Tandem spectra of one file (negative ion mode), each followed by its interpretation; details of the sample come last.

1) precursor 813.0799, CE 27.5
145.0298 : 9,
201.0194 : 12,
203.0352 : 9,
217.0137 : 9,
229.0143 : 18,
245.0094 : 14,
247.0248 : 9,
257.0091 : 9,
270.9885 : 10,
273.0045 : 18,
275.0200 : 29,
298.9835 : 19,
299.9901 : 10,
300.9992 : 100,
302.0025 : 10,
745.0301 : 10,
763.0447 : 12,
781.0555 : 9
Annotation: Likely formula C35H26O23 ([M-H]-, ion C35H25O23-). (p = 0.95).
Annotated peaks: 145.0298 C9H5O2- | 203.0352 C11H7O4- | 247.0248 C12H7O6- | 275.0200 C13H7O7- | 763.0447 C34H19O21- | 781.0555 C34H21O22-

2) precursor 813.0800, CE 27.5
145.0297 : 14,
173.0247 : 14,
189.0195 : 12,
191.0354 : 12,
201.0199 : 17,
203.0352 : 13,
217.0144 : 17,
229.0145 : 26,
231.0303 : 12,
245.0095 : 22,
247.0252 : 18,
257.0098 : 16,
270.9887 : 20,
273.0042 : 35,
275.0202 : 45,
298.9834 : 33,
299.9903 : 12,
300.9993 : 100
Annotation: Likely formula C35H26O23 ([M-H]-, ion C35H25O23-). Likely class: Tannins. (p = 0.95).
Annotated peaks: 145.0297 C9H5O2- | 191.0354 C10H7O4- | 203.0352 C11H7O4- | 231.0303 C12H7O5- | 247.0252 C12H7O6- | 275.0202 C13H7O7-

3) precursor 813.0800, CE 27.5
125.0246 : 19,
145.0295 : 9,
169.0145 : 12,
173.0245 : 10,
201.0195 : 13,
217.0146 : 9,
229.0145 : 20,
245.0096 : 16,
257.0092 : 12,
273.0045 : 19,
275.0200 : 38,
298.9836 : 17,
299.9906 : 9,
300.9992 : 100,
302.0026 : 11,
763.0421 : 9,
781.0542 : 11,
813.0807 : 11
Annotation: Likely formula C35H26O23 ([M-H]-, ion C35H25O23-). (p = 0.94).
Annotated peaks: 125.0246 C6H5O3- | 145.0295 C9H5O2- | 169.0145 C7H5O5- | 275.0200 C13H7O7- | 763.0421 C34H19O21- | 781.0542 C34H21O22- | 813.0807 precursor

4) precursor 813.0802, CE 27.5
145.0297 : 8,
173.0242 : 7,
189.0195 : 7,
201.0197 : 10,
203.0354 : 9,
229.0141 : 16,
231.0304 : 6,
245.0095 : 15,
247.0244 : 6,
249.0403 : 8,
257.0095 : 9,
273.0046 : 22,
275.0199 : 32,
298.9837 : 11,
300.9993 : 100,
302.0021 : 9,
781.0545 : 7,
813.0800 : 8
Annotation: Likely formula C35H26O23 ([M-H]-, ion C35H25O23-). Likely class: Tannins. (p = 0.96).
Annotated peaks: 145.0297 C9H5O2- | 203.0354 C11H7O4- | 231.0304 C12H7O5- | 247.0244 C12H7O6- | 249.0403 C12H9O6- | 275.0199 C13H7O7- | 781.0545 C34H21O22- | 813.0800 precursor

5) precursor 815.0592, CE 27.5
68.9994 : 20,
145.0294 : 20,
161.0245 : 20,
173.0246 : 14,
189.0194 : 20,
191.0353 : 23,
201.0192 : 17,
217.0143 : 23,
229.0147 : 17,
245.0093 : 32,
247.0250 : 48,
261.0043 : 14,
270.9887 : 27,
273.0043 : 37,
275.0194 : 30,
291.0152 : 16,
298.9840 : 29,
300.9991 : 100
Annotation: Likely formula C34H24O24 ([M-H]-, ion C34H23O24-). (p = 0.95).
Annotated peaks: 145.0294 C9H5O2- | 161.0245 C9H5O3- | 191.0353 C10H7O4- | 247.0250 C12H7O6- | 275.0194 C13H7O7- | 291.0152 C13H7O8-

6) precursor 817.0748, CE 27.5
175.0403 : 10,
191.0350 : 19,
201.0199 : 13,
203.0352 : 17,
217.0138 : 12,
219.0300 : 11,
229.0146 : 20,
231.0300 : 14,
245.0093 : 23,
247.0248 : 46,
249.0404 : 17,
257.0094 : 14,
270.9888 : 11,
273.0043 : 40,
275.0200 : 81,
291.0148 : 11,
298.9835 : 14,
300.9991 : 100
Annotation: Likely formula C34H26O24 ([M-H]-, ion C34H25O24-). (p = 0.95).
Annotated peaks: 175.0403 C10H7O3- | 191.0350 C10H7O4- | 203.0352 C11H7O4- | 219.0300 C11H7O5- | 231.0300 C12H7O5- | 247.0248 C12H7O6- | 249.0404 C12H9O6- | 275.0200 C13H7O7- | 291.0148 C13H7O8-

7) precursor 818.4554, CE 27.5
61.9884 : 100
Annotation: No annotation.

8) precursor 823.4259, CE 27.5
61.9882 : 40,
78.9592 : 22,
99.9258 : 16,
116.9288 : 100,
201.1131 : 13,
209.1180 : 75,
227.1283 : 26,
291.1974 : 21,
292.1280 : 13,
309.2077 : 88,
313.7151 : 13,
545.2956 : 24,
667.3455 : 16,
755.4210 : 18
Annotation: Unknown.

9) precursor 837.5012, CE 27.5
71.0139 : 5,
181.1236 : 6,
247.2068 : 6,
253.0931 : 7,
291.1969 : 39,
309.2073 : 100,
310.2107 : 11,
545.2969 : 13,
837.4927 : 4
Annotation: Unknown.

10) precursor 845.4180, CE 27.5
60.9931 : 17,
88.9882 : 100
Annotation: Unassigned.

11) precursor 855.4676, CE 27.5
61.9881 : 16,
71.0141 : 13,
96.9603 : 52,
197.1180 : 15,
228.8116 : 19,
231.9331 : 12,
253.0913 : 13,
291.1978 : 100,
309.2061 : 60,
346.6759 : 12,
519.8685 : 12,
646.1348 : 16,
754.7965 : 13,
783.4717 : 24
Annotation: No confident match or formula.

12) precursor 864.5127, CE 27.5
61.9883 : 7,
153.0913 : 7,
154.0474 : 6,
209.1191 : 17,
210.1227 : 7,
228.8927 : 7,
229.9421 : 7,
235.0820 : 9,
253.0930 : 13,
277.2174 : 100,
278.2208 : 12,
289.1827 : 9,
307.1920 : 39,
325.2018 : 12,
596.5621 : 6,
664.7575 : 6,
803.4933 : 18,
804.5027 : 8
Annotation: No annotation.

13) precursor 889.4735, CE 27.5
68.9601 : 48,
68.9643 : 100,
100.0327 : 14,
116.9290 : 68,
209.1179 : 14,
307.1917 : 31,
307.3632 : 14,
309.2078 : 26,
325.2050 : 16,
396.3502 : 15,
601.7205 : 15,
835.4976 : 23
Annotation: No annotation.

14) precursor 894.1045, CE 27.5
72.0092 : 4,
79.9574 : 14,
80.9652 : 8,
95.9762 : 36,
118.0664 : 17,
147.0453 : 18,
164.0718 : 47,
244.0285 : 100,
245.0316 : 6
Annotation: Unknown.

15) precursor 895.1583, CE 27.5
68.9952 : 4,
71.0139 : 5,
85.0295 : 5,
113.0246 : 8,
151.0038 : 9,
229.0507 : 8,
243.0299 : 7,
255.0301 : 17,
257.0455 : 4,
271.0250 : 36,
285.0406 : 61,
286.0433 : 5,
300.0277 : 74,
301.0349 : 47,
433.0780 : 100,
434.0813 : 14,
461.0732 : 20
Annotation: Not annotated.

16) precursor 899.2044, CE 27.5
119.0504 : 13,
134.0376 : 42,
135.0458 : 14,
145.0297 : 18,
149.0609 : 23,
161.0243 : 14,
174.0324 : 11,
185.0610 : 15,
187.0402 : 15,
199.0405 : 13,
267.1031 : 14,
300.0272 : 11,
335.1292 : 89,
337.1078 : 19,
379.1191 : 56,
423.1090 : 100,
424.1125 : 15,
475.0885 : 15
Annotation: No annotation.

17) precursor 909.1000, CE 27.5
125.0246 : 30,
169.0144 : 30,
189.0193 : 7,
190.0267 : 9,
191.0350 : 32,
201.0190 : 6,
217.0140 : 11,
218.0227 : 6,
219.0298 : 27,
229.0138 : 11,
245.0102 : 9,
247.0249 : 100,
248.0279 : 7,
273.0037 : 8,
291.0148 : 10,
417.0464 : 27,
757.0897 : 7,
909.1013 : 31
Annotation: Likely formula C40H30O25 ([M-H]-, ion C40H29O25-). (p = 0.99).
Annotated peaks: 125.0246 C6H5O3- | 169.0144 C7H5O5- | 191.0350 C10H7O4- | 219.0298 C11H7O5- | 247.0249 C12H7O6- | 291.0148 C13H7O8- | 417.0464 C19H13O11- | 757.0897 C33H25O21- | 909.1013 precursor

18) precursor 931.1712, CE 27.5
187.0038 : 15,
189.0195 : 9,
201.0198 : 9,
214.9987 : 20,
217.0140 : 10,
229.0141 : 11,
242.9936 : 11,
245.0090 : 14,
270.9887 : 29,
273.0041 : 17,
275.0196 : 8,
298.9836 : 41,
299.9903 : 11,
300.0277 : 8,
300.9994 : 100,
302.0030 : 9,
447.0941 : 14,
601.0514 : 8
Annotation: Unassigned.

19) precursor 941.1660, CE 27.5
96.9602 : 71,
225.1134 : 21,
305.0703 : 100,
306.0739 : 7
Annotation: Unassigned.

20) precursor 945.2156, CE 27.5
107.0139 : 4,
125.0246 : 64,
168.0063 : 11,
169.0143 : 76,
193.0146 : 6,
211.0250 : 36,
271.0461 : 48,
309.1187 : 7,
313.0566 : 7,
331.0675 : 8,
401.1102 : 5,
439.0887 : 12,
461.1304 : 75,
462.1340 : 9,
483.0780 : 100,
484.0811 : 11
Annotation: Not annotated.

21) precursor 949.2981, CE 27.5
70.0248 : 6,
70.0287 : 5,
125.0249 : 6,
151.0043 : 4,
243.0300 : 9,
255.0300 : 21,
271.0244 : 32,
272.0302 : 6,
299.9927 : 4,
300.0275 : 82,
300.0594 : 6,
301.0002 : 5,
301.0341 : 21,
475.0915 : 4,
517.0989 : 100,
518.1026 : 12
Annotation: Unknown.

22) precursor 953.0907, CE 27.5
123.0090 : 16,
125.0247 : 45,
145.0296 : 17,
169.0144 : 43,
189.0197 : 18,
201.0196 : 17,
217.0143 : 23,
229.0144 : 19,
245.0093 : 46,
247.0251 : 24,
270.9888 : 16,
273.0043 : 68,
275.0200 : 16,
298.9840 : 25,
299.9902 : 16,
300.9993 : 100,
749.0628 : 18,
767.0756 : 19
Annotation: Likely formula C41H30O27 ([M-H]-, ion C41H29O27-). (p = 0.98).
Annotated peaks: 125.0247 C6H5O3- | 145.0296 C9H5O2- | 169.0144 C7H5O5- | 247.0251 C12H7O6- | 275.0200 C13H7O7- | 749.0628 C34H21O20- | 767.0756 C34H23O21-

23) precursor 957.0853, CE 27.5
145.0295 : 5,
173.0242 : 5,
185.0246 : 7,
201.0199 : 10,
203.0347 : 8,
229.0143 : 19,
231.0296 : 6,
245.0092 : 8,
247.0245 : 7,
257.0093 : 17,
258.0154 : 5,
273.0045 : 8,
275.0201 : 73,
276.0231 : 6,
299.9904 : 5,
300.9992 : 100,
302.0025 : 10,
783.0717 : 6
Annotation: The ion is C40H29O28-. (p = 0.94).
Annotated peaks: 145.0295 C9H5O2- | 203.0347 C11H7O4- | 231.0296 C12H7O5- | 247.0245 C12H7O6- | 275.0201 C13H7O7- | 783.0717 C34H23O22-

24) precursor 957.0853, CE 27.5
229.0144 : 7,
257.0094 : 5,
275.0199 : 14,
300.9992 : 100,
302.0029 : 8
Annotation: The ion is C40H29O28-. Likely class: Tannins. (p = 0.94).
Annotated peaks: 275.0199 C13H7O7-

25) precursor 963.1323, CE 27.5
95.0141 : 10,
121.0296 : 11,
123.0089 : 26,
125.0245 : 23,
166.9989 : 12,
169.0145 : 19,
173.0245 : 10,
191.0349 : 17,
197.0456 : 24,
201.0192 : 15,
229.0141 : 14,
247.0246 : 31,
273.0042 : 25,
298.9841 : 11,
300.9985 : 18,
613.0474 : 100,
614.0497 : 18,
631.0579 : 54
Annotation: The ion is C40H35O28-. (p = 0.96).
Annotated peaks: 95.0141 C5H3O2- | 121.0296 C7H5O2- | 125.0245 C6H5O3- | 169.0145 C7H5O5- | 191.0349 C10H7O4- | 197.0456 C9H9O5- | 247.0246 C12H7O6- | 613.0474 C27H17O17- | 631.0579 C27H19O18-

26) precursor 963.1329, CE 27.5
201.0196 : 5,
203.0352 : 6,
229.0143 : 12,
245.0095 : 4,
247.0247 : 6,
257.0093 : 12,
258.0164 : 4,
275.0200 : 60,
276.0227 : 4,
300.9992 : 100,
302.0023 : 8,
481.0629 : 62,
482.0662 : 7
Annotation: The ion is C40H35O28-. Likely class: Tannins. (p = 1.00).
Annotated peaks: 203.0352 C11H7O4- | 247.0247 C12H7O6- | 275.0200 C13H7O7- | 481.0629 C20H17O14-

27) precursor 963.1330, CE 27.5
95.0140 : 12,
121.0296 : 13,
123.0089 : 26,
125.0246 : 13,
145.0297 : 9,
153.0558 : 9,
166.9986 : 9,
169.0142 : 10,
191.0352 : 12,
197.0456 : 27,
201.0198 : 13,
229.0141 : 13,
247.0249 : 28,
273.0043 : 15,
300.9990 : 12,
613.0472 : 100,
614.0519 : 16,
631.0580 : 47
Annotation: The ion is C40H35O28-. (p = 0.96).
Annotated peaks: 95.0140 C5H3O2- | 121.0296 C7H5O2- | 125.0246 C6H5O3- | 145.0297 C9H5O2- | 153.0558 C8H9O3- | 169.0142 C7H5O5- | 191.0352 C10H7O4- | 197.0456 C9H9O5- | 247.0249 C12H7O6- | 613.0472 C27H17O17- | 631.0580 C27H19O18-

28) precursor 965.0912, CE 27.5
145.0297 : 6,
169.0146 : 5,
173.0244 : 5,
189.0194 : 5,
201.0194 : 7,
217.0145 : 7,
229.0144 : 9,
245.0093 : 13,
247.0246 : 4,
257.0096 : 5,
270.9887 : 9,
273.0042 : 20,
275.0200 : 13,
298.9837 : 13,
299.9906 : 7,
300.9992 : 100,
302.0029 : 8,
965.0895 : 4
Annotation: Likely formula C42H30O27 ([M-H]-, ion C42H29O27-). (p = 0.92).
Annotated peaks: 145.0297 C9H5O2- | 169.0146 C7H5O5- | 247.0246 C12H7O6- | 275.0200 C13H7O7- | 965.0895 precursor

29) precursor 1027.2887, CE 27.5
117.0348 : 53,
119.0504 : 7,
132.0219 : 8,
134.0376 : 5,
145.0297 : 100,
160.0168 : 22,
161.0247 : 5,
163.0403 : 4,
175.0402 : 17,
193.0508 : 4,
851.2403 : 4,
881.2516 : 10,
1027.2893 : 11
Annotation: Likely formula C52H52O22 ([M-H]-, ion C52H51O22-). (p = 0.99).
Annotated peaks: 117.0348 C8H5O- | 119.0504 C8H7O- | 145.0297 C9H5O2- | 161.0247 C9H5O3- | 163.0403 C9H7O3- | 175.0402 C10H7O3- | 193.0508 C10H9O4- | 851.2403 C42H43O19- | 881.2516 C43H45O20- | 1027.2893 precursor

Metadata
Study organism: Persicaria chinensis
Acquired on: Q Exactive
Project: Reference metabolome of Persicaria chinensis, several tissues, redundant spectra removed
